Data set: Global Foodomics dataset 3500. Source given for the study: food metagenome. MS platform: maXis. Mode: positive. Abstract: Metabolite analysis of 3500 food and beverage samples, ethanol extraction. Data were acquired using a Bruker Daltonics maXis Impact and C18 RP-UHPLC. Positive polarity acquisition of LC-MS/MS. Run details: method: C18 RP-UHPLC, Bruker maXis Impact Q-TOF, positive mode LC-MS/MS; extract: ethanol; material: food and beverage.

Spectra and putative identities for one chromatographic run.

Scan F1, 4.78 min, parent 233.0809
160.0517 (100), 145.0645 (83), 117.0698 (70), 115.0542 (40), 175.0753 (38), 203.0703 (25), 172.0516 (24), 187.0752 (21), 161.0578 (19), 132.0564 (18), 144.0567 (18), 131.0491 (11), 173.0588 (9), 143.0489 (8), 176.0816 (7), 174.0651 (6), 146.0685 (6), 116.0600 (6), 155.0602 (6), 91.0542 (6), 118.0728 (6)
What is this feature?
C13H13O4+; most likely C13H12O4 as [M+H]+. No structure assigned.
Fragment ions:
91.0542 C7H7+
115.0542 C9H7+
117.0698 C9H9+
131.0491 C9H7O+
132.0564 C9H8O+•
143.0489 C10H7O+ (loss of C3H6O3)
144.0567 C10H8O+•
145.0645 C10H9O+ (loss of C3H4O3)
160.0517 C10H8O2+•
172.0516 C11H8O2+•
173.0588 C11H9O2+ (loss of C2H4O2)
175.0753 C11H11O2+ (loss of C2H2O2)
187.0752 C12H11O2+ (loss of CH2O2)
203.0703 C12H11O3+ (loss of CH2O)

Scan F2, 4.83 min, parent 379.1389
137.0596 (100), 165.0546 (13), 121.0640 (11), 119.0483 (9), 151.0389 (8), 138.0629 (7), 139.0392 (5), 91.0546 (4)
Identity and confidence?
C19H23O8+; most likely C19H22O8 as [M+H]+. No structure assigned. Class: Phenols.
Chance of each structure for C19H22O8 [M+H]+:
30% Oleuropein aglycone, CC=C1C(O)OC=C(C(=O)OC)C1CC(=O)OCCc1ccc(O)c(O)c1
27% 2-(3,4-Dihydroxyphenylethyl)-6-epi-elenaiate, COC(=O)C1=COC(C)C(C=O)C1CC(=O)OCCc1ccc(O)c(O)c1
3% CC=C(C=O)C(CC(=O)OCCc1ccc(O)c(O)c1)C(C=O)C(=O)OC
40% none of these
Fragment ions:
91.0546 C7H7+
119.0483 C8H7O+
121.0640 C8H9O+
137.0596 C8H9O2+
139.0392 C7H7O3+
151.0389 C8H7O3+
165.0546 C9H9O3+

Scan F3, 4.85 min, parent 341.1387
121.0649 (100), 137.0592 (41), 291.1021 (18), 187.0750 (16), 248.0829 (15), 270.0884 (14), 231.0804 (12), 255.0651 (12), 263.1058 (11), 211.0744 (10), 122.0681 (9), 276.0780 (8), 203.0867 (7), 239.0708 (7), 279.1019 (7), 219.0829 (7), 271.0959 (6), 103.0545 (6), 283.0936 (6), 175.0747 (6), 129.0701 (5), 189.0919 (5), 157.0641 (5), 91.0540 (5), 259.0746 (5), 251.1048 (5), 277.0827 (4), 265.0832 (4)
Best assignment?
Ion formula C20H21O5+; adduct and structure open.
Fragment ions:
91.0540 C7H7+
103.0545 C8H7+
121.0649 C8H9O+
129.0701 C10H9+
137.0592 C8H9O2+
157.0641 C11H9O+
175.0747 C11H11O2+
187.0750 C12H11O2+
211.0744 C14H11O2+
231.0804 C17H11O+
239.0708 C15H11O3+
248.0829 C17H12O2+•
255.0651 C15H11O4+ (loss of C5H10O)
259.0746 C18H11O2+ (loss of C2H10O3)
263.1058 C18H15O2+ (loss of C2H6O3)
270.0884 C16H14O4+•
271.0959 C16H15O4+ (loss of C4H6O)
279.1019 C18H15O3+ (loss of C2H6O2)
291.1021 C19H15O3+ (loss of CH6O2)

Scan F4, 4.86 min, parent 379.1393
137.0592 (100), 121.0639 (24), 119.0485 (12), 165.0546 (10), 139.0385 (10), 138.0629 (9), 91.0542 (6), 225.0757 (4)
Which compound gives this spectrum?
C19H23O8+; most likely C19H22O8 as [M+H]+. No structure assigned. Class: Phenols.
Chance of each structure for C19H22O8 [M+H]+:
30% Oleuropein aglycone, CC=C1C(O)OC=C(C(=O)OC)C1CC(=O)OCCc1ccc(O)c(O)c1
27% 2-(3,4-Dihydroxyphenylethyl)-6-epi-elenaiate, COC(=O)C1=COC(C)C(C=O)C1CC(=O)OCCc1ccc(O)c(O)c1
3% CC=C(C=O)C(CC(=O)OCCc1ccc(O)c(O)c1)C(C=O)C(=O)OC
40% none of these
Fragment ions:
91.0542 C7H7+
119.0485 C8H7O+
121.0639 C8H9O+
137.0592 C8H9O2+
139.0385 C7H7O3+
165.0546 C9H9O3+
225.0757 C11H13O5+

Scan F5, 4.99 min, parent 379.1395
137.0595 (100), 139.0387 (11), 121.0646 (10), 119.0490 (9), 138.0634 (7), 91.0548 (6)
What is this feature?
C19H23O8+; most likely C19H22O8 as [M+H]+. No structure assigned.
Chance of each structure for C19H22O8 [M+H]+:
30% Oleuropein aglycone, CC=C1C(O)OC=C(C(=O)OC)C1CC(=O)OCCc1ccc(O)c(O)c1
27% 2-(3,4-Dihydroxyphenylethyl)-6-epi-elenaiate, COC(=O)C1=COC(C)C(C=O)C1CC(=O)OCCc1ccc(O)c(O)c1
3% CC=C(C=O)C(CC(=O)OCCc1ccc(O)c(O)c1)C(C=O)C(=O)OC
40% none of these
Fragment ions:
91.0548 C7H7+
119.0490 C8H7O+
121.0646 C8H9O+
137.0595 C8H9O2+
139.0387 C7H7O3+

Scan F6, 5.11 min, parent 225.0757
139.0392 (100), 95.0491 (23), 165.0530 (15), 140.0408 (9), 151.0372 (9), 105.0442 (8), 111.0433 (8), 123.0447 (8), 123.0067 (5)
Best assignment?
Ion formula C11H13O5+; adduct and structure open.
Chance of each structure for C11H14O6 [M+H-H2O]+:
26% Elenolic acid, COC(=O)C1=COC(C)C(C=O)C1CC(=O)O
3% COC(=O)C1=COC(O)C2C(C)OC(=O)CC12
71% none of these
Fragment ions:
95.0491 C6H7O+
111.0433 C6H7O2+
123.0447 C7H7O2+
139.0392 C7H7O3+ (loss of C4H6O2)

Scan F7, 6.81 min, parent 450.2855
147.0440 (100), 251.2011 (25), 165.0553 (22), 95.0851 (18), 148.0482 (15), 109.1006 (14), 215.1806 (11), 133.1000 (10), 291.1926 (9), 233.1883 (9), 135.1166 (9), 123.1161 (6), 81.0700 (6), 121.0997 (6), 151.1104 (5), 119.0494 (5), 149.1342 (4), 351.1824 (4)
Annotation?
C25H40NO6+; most likely C25H36O6 as [M+NH4]+. No structure assigned.
Fragment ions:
81.0700 C6H9+
95.0851 C7H11+
109.1006 C8H13+
119.0494 C8H7O+
123.1161 C9H15+
135.1166 C10H15+
147.0440 C9H7O2+
165.0553 C9H9O3+
251.2011 C16H27O2+

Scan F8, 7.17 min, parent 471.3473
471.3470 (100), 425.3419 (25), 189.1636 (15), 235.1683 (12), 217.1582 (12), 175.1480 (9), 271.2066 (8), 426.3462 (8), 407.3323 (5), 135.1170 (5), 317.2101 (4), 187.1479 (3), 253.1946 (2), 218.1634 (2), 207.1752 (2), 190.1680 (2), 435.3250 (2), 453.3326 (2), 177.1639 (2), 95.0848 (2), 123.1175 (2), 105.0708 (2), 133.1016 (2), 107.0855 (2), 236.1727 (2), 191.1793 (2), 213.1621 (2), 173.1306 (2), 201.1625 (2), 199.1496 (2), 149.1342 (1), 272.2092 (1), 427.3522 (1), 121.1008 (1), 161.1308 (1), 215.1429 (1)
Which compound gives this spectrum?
[M+H]+ of C30H46O4. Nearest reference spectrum enoxolone, CC1(C(=O)O)CCC2(C)CCC3(C)C(=CC(=O)C4C5(C)CCC(O)C(C)(C)C5CCC43C)C2C1; the fit is partial, so an isomer is as likely. Could also be CC1(C(=O)O)CCC2(C)CCC3(C)C(=C2C1)CC(=O)C1C2(C)CCC(O)C(C)(C)C2CCC13C.
Fragment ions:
95.0848 C7H11+
107.0855 C8H11+
121.1008 C9H13+
123.1175 C9H15+
133.1016 C10H13+
135.1170 C10H15+
175.1480 C13H19+
177.1639 C13H21+
189.1636 C14H21+
191.1793 C14H23+
217.1582 C15H21O+
235.1683 C15H23O2+
317.2101 C20H29O3+
425.3419 C29H45O2+ (loss of CH2O2)
435.3250 C30H43O2+ (loss of 2 H2O)
471.3470 C30H47O4+ precursor
